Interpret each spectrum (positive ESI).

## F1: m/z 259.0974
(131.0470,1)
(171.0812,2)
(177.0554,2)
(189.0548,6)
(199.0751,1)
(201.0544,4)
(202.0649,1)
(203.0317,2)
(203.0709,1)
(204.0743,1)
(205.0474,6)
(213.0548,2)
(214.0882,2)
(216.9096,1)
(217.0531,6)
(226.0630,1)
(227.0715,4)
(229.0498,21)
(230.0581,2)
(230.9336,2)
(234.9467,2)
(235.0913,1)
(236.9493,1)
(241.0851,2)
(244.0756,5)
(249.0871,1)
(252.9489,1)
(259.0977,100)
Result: Ion formula C15H15O4+; adduct and structure open. Confidence 1.00. Eluted at 4.1 min.
Peaks:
259.0977: precursor
241.0851: C15H13O3+ loss of H2O
229.0498: C13H9O4+ loss of C2H6
227.0715: C14H11O3+ loss of CH4O
213.0548: C13H9O3+ loss of C2H6O
203.0709: C12H11O3+ loss of C3H4O
201.0544: C12H9O3+ loss of C3H6O
199.0751: C13H11O2+ loss of C2H4O2
189.0548: C11H9O3+ loss of C4H6O
177.0554: C10H9O3+ loss of C5H6O
171.0812: C12H11O+ loss of C3H4O3

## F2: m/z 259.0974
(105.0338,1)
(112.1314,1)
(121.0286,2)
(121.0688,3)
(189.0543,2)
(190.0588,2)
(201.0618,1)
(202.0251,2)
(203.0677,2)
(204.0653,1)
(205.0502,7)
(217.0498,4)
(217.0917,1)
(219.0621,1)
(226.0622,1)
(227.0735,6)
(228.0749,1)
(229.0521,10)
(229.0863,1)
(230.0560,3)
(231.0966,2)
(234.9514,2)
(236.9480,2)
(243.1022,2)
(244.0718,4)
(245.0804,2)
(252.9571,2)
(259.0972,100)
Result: Ion formula C15H15O4+; adduct and structure open. Confidence 0.96. Eluted at 4.1 min.
Peaks:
259.0972: precursor
245.0804: C14H13O4+ loss of CH2
229.0863: C14H13O3+ loss of CH2O
229.0521: C13H9O4+ loss of C2H6
217.0498: C12H9O4+ loss of C3H6
205.0502: C11H9O4+ loss of C4H6
189.0543: C11H9O3+ loss of C4H6O
121.0286: C7H5O2+ loss of C8H10O2
105.0338: C7H5O+ loss of C8H10O3

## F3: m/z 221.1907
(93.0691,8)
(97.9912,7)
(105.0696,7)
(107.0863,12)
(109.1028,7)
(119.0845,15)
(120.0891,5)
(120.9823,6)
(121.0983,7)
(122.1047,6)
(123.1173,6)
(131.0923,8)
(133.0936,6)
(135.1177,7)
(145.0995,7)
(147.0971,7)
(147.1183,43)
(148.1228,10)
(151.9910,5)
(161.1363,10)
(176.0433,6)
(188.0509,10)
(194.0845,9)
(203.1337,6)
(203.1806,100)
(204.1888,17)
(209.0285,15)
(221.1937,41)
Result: Ion formula C15H25O+; adduct and structure open. Confidence 0.99. Eluted at 4.2 min.
Peaks:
203.1806: C15H23+ loss of H2O
147.1183: C11H15+ loss of C4H10O
135.1177: C10H15+ loss of C5H10O
123.1173: C9H15+ loss of C6H10O
119.0845: C9H11+ loss of C6H14O
109.1028: C8H13+ loss of C7H12O
107.0863: C8H11+ loss of C7H14O
105.0696: C8H9+ loss of C7H16O
93.0691: C7H9+ loss of C8H16O

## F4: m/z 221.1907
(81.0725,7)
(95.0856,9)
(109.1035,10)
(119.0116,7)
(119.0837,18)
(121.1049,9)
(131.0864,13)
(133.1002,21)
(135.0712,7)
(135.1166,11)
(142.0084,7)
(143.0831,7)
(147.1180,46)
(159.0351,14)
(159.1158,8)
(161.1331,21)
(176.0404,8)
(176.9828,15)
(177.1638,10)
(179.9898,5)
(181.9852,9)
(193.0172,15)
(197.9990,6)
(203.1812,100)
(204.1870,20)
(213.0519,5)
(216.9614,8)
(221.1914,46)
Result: Ion formula C15H25O+; adduct and structure open. Confidence 0.99. Eluted at 4.2 min.
Peaks:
221.1914: precursor
203.1812: C15H23+ loss of H2O
177.1638: C13H21+ loss of C2H4O
161.1331: C12H17+ loss of C3H8O
147.1180: C11H15+ loss of C4H10O
135.1166: C10H15+ loss of C5H10O
133.1002: C10H13+ loss of C5H12O
95.0856: C7H11+ loss of C8H14O

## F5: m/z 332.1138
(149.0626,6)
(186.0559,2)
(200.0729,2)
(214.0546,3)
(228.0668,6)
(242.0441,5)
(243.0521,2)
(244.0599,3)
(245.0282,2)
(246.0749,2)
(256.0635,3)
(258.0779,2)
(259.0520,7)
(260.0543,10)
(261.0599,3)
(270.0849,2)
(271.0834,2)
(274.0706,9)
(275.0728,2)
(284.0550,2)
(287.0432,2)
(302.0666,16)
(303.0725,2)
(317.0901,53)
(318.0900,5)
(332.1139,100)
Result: C17H18NO6+; most likely C17H17NO6 as [M+H]+. No structure assigned. Likely class: Quinolines and derivatives. Confidence 0.97. Eluted at 4.3 min.
Peaks:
332.1139: precursor
302.0666: C15H12NO6+ loss of C2H6
274.0706: C14H12NO5+ loss of C3H6O
260.0543: C13H10NO5+ loss of C4H8O
256.0635: C14H10NO4+ loss of C3H8O2
246.0749: C13H12NO4+ loss of C4H6O2
244.0599: C13H10NO4+ loss of C4H8O2
242.0441: C13H8NO4+ loss of C4H10O2
228.0668: C13H10NO3+ loss of C4H8O3
200.0729: C12H10NO2+ loss of C5H8O4
186.0559: C11H8NO2+ loss of C6H10O4

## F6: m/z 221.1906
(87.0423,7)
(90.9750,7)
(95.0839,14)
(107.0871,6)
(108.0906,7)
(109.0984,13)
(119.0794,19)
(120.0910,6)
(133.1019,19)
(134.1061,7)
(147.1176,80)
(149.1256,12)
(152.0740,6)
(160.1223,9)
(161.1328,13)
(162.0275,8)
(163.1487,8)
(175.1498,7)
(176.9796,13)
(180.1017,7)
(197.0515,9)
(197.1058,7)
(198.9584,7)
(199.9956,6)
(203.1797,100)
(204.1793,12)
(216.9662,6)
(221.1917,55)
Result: Ion formula C15H25O+; adduct and structure open. Confidence 1.00. Eluted at 4.3 min.
Structure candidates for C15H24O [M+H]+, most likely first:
b-Caryophyllene oxide, C=C1CCC2OC2(C)CCC2C1CC2(C)C, p=0.07
C=C1CCC2C13CC(O)C(C)C(C3)C2(C)C, p=0.04
Longipinocarveol, trans-, C=C1C(O)CC2CC13C(C)(C)CCCC23C, p=0.03
Salvial-4(14)-en-1-one, C=C1CCC(=O)C2(C)CCC(C(C)C)C2C1, p=0.03
C=C1C2CCC3(C(C)CCC3C2(C)C)C1O, p=0.03
none of these, p=0.80
Peaks:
221.1917: precursor
203.1797: C15H23+ loss of H2O
175.1498: C13H19+ loss of C2H6O
163.1487: C12H19+ loss of C3H6O
161.1328: C12H17+ loss of C3H8O
147.1176: C11H15+ loss of C4H10O
133.1019: C10H13+ loss of C5H12O
107.0871: C8H11+ loss of C7H14O

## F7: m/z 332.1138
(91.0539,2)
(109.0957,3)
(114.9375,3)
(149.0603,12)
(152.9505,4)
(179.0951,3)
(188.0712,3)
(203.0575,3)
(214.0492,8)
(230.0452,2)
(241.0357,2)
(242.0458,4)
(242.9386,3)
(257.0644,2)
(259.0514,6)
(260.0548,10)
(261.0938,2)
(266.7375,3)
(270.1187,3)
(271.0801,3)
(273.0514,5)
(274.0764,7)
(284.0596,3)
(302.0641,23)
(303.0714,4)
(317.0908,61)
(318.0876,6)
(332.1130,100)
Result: C17H18NO6+; most likely C17H17NO6 as [M+H]+. No structure assigned. Likely class: Quinolines and derivatives. Confidence 0.93. Eluted at 4.3 min.
Peaks:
332.1130: precursor
302.0641: C15H12NO6+ loss of C2H6
260.0548: C13H10NO5+ loss of C4H8O
242.0458: C13H8NO4+ loss of C4H10O2
214.0492: C12H8NO3+ loss of C5H10O3
188.0712: C11H10NO2+ loss of C6H8O4
149.0603: C9H9O2+ loss of C8H9NO4
91.0539: C7H7+

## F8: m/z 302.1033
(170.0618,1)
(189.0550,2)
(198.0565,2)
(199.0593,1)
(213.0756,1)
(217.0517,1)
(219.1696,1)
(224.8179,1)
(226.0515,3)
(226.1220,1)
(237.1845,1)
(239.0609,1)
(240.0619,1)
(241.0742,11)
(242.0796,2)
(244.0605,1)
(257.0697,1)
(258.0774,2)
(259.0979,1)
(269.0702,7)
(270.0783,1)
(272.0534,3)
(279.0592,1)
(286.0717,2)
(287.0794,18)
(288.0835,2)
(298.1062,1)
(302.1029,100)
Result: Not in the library, but it fragments like 2-hydroxy-1,3-dimethoxy-10-methylacridin-9-one (COc1cc2c(c(OC)c1O)c(=O)c1ccccc1n2C) offset by +15.9949 = +O. 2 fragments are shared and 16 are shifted. So [M+H]+ of C16H15NO5. Treat the relationship as a lead only. Eluted at 4.4 min.
Peaks:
302.1029: precursor
286.0717: C15H12NO5+ loss of CH4
270.0783: C15H12NO4+ loss of CH4O
258.0774: C14H12NO4+ loss of C2H4O
244.0605: C13H10NO4+ loss of C3H6O
226.0515: C13H8NO3+ loss of C3H8O2
213.0756: C10H13O5+ loss of C6H3N
198.0565: C12H8NO2+ loss of C4H8O3
170.0618: C11H8NO+ loss of C5H8O4

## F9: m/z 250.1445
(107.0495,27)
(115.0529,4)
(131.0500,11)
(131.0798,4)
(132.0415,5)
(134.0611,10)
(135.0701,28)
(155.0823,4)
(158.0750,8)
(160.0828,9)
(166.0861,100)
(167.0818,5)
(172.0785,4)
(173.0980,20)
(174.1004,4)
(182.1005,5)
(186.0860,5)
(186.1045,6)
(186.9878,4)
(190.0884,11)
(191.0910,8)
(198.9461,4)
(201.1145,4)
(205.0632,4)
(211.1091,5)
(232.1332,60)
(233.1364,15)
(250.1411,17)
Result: Ion formula C14H20NO3+; adduct and structure open. Likely class: Phenol ethers. Confidence 1.00. Eluted at 4.5 min.
Peaks:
232.1332: C14H18NO2+ loss of H2O
190.0884: C11H12NO2+ loss of C3H8O
173.0980: C12H13O+ loss of C2H7NO2
166.0861: C9H12NO2+ loss of C5H8O
134.0611: C8H8NO+ loss of C6H12O2
131.0500: C9H7O+ loss of C5H13NO2
107.0495: C7H7O+ loss of C7H13NO2

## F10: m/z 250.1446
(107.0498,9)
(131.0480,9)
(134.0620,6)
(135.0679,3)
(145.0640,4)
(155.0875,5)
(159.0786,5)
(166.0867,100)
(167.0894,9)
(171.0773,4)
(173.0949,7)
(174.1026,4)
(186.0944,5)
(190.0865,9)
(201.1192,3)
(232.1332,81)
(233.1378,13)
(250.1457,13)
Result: Ion formula C14H20NO3+; adduct and structure open. Likely class: Phenol ethers. Confidence 1.00. Eluted at 4.5 min.
Peaks:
250.1457: precursor
232.1332: C14H18NO2+ loss of H2O
190.0865: C11H12NO2+ loss of C3H8O
166.0867: C9H12NO2+ loss of C5H8O
155.0875: C12H11+ loss of C2H9NO3
107.0498: C7H7O+ loss of C7H13NO2

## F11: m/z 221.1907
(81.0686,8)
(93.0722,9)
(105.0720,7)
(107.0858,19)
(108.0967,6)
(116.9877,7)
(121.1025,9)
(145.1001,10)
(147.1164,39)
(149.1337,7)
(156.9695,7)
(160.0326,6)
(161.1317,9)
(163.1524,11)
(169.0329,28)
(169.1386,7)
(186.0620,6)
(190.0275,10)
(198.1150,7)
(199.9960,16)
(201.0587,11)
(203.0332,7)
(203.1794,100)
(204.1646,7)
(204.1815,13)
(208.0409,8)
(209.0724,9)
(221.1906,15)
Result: Ion formula C15H25O+; adduct and structure open. Confidence 0.99. Eluted at 4.6 min.
Structure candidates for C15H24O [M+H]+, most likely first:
b-Caryophyllene oxide, C=C1CCC2OC2(C)CCC2C1CC2(C)C, p=0.07
Cyperol, C=C(C)C1CCC2(C)CCC(O)C(C)=C2C1, p=0.04
Nootkatol, C=C(C)C1CCC2=CC(O)CC(C)C2(C)C1, p=0.03
none of these, p=0.86
Peaks:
221.1906: precursor
203.1794: C15H23+ loss of H2O
161.1317: C12H17+ loss of C3H8O
149.1337: C11H17+ loss of C4H8O
147.1164: C11H15+ loss of C4H10O
121.1025: C9H13+ loss of C6H12O
107.0858: C8H11+ loss of C7H14O

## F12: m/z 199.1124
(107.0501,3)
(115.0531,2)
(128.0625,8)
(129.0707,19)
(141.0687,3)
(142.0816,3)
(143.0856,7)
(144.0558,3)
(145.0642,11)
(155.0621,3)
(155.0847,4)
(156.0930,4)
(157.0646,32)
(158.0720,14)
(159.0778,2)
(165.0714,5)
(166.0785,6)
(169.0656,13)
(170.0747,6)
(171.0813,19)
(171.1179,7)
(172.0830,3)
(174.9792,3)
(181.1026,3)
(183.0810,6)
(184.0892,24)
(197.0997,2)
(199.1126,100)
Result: Ion formula C14H15O+; adduct and structure open. Confidence 1.00. Eluted at 4.6 min.
Peaks:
199.1126: precursor
183.0810: C13H11O+ loss of CH4
181.1026: C14H13+ loss of H2O
171.1179: C13H15+ loss of CO
171.0813: C12H11O+ loss of C2H4
169.0656: C12H9O+ loss of C2H6
165.0714: C13H9+ loss of CH6O
157.0646: C11H9O+ loss of C3H6
155.0847: C12H11+ loss of C2H4O
145.0642: C10H9O+ loss of C4H6
143.0856: C11H11+ loss of C3H4O
129.0707: C10H9+ loss of C4H6O
107.0501: C7H7O+ loss of C7H8

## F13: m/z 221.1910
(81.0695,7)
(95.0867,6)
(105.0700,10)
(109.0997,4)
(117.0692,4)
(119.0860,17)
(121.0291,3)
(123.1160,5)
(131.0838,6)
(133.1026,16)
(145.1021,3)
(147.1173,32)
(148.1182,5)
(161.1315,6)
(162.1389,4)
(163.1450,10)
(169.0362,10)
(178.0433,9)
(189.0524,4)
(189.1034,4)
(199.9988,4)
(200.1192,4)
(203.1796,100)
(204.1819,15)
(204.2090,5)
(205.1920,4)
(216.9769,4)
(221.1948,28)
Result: Ion formula C15H25O+; adduct and structure open. Confidence 0.99. Eluted at 4.6 min.
Peaks:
203.1796: C15H23+ loss of H2O
161.1315: C12H17+ loss of C3H8O
147.1173: C11H15+ loss of C4H10O
133.1026: C10H13+ loss of C5H12O
123.1160: C9H15+ loss of C6H10O
119.0860: C9H11+ loss of C6H14O
117.0692: C9H9+ loss of C6H16O
105.0700: C8H9+ loss of C7H16O
95.0867: C7H11+ loss of C8H14O
81.0695: C6H9+ loss of C9H16O

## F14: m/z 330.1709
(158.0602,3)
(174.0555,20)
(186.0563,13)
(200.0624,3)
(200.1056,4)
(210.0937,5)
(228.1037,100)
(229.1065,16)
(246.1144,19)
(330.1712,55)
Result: C19H24NO4+; most likely C19H23NO4 as [M+H]+. No structure assigned. Likely class: Quinolines and derivatives. Confidence 0.94. Eluted at 4.6 min.
Peaks:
246.1144: C14H16NO3+ loss of C5H8O
228.1037: C14H14NO2+ loss of C5H10O2
210.0937: C14H12NO+ loss of C5H12O3
186.0563: C11H8NO2+ loss of C8H16O2
174.0555: C10H8NO2+ loss of C9H16O2

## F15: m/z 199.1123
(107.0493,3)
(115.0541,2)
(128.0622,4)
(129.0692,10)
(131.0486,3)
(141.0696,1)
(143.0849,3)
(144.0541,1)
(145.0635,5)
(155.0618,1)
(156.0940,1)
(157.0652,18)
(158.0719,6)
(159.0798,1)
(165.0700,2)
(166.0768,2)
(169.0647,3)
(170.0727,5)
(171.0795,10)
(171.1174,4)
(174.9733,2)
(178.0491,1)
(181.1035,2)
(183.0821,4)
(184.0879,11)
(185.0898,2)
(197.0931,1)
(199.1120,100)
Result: Ion formula C14H15O+; adduct and structure open. Confidence 1.00. Eluted at 4.6 min.
Peaks:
199.1120: precursor
183.0821: C13H11O+ loss of CH4
171.1174: C13H15+ loss of CO
171.0795: C12H11O+ loss of C2H4
169.0647: C12H9O+ loss of C2H6
165.0700: C13H9+ loss of CH6O
159.0798: C11H11O+ loss of C3H4
157.0652: C11H9O+ loss of C3H6
143.0849: C11H11+ loss of C3H4O
141.0696: C11H9+ loss of C3H6O
131.0486: C9H7O+ loss of C5H8
129.0692: C10H9+ loss of C4H6O
115.0541: C9H7+ loss of C5H8O
107.0493: C7H7O+ loss of C7H8

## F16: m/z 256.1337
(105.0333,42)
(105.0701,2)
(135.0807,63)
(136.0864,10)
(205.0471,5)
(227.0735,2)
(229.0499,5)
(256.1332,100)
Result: Ion formula C16H18NO2+; adduct and structure open. Likely class: Benzene and substituted derivatives. Confidence 1.00. Eluted at 4.7 min.
Peaks:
256.1332: precursor
135.0807: C9H11O+ loss of C7H7NO
105.0333: C7H5O+ loss of C9H13NO

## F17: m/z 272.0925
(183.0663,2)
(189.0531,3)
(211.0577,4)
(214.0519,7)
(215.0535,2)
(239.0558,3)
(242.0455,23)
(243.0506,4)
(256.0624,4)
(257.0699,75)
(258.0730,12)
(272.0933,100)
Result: C15H14NO4+; most likely C15H13NO4 as [M+H]+. No structure assigned. Confidence 0.94. Eluted at 4.7 min.
Peaks:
272.0933: precursor
256.0624: C14H10NO4+ loss of CH4
242.0455: C13H8NO4+ loss of C2H6
214.0519: C12H8NO3+ loss of C3H6O

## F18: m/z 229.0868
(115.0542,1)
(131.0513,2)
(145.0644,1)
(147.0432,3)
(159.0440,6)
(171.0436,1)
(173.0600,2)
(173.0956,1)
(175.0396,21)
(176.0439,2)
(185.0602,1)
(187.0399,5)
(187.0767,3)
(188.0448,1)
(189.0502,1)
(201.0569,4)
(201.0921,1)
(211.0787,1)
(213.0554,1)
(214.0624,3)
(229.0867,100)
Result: Ion formula C14H13O3+; adduct and structure open. Confidence 1.00. Eluted at 4.7 min.
Peaks:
229.0867: precursor
213.0554: C13H9O3+ loss of CH4
201.0569: C12H9O3+ loss of C2H4
187.0767: C12H11O2+ loss of C2H2O
187.0399: C11H7O3+ loss of C3H6
175.0396: C10H7O3+ loss of C4H6
173.0956: C12H13O+ loss of C2O2
173.0600: C11H9O2+ loss of C3H4O
171.0436: C11H7O2+ loss of C3H6O
159.0440: C10H7O2+ loss of C4H6O
147.0432: C9H7O2+ loss of C5H6O

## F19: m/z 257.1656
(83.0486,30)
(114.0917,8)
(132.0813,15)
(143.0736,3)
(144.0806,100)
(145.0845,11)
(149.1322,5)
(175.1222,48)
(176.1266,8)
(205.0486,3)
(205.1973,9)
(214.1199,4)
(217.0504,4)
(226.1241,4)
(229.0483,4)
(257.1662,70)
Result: C16H21N2O+; most likely C16H20N2O as [M+H]+. No structure assigned. Likely class: Indoles and derivatives. Confidence 0.99. Eluted at 4.7 min.
Structure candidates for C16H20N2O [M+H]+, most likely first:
CC(C)=CC(=O)N(C)CCc1c[nH]c2ccccc12 (in silico), p=0.16
none of these, p=0.84
Peaks:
257.1662: precursor
226.1241: C15H16NO+ loss of CH5N
175.1222: C11H15N2+ loss of C5H6O
149.1322: C11H17+ loss of C5H4N2O
144.0806: C10H10N+ loss of C6H11NO
132.0813: C9H10N+ loss of C7H11NO
114.0917: C6H12NO+ loss of C10H9N
83.0486: C5H7O+ loss of C11H14N2

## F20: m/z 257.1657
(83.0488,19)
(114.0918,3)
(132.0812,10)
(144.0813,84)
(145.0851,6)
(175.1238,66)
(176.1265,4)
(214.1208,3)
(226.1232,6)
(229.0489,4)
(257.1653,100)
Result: C16H21N2O+; most likely C16H20N2O as [M+H]+. No structure assigned. Likely class: Indoles and derivatives. Confidence 1.00. Eluted at 4.8 min.
Structure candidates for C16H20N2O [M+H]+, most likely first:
CC(C)=CC(=O)N(C)CCc1c[nH]c2ccccc12 (in silico), p=0.16
none of these, p=0.84
Peaks:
257.1653: precursor
226.1232: C15H16NO+ loss of CH5N
175.1238: C11H15N2+ loss of C5H6O
144.0813: C10H10N+ loss of C6H11NO
132.0812: C9H10N+ loss of C7H11NO
83.0488: C5H7O+ loss of C11H14N2

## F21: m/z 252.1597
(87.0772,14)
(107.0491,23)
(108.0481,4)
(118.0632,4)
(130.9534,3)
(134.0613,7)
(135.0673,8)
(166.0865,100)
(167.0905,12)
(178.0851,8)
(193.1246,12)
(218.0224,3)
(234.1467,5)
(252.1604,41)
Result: C14H22NO3+; most likely C14H21NO3 as [M+H]+. No structure assigned. Likely class: Phenol ethers. Confidence 0.91. Eluted at 4.8 min.
Peaks:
252.1604: precursor
193.1246: C12H17O2+ loss of C2H5NO
166.0865: C9H12NO2+ loss of C5H10O
134.0613: C8H8NO+ loss of C6H14O2
107.0491: C7H7O+ loss of C7H15NO2

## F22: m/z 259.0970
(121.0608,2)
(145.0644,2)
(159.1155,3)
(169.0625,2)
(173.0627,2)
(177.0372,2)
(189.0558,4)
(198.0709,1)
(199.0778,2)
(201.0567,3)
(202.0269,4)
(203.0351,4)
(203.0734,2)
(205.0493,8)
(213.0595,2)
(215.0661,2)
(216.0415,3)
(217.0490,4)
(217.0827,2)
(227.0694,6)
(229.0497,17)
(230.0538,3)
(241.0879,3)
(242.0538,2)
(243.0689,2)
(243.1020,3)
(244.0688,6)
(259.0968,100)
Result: Ion formula C15H15O4+; adduct and structure open. Confidence 1.00. Eluted at 4.8 min.
Peaks:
259.0968: precursor
241.0879: C15H13O3+ loss of H2O
229.0497: C13H9O4+ loss of C2H6
227.0694: C14H11O3+ loss of CH4O
217.0490: C12H9O4+ loss of C3H6
205.0493: C11H9O4+ loss of C4H6
203.0351: C11H7O4+ loss of C4H8
201.0567: C12H9O3+ loss of C3H6O
199.0778: C13H11O2+ loss of C2H4O2
189.0558: C11H9O3+ loss of C4H6O
145.0644: C10H9O+ loss of C5H6O3

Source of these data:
Organism or sample type: Citrus sinensis
MS platform: maXis 4G
Study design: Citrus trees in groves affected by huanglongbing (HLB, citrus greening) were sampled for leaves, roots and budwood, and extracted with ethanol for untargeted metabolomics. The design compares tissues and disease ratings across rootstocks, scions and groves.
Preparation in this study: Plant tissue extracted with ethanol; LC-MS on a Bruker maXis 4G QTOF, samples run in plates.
This injection: hlb disease rating: 4.5; genotype: rootstock: Sour Orange; strain: Parson Brown; health: Sick; material: Roots
Title: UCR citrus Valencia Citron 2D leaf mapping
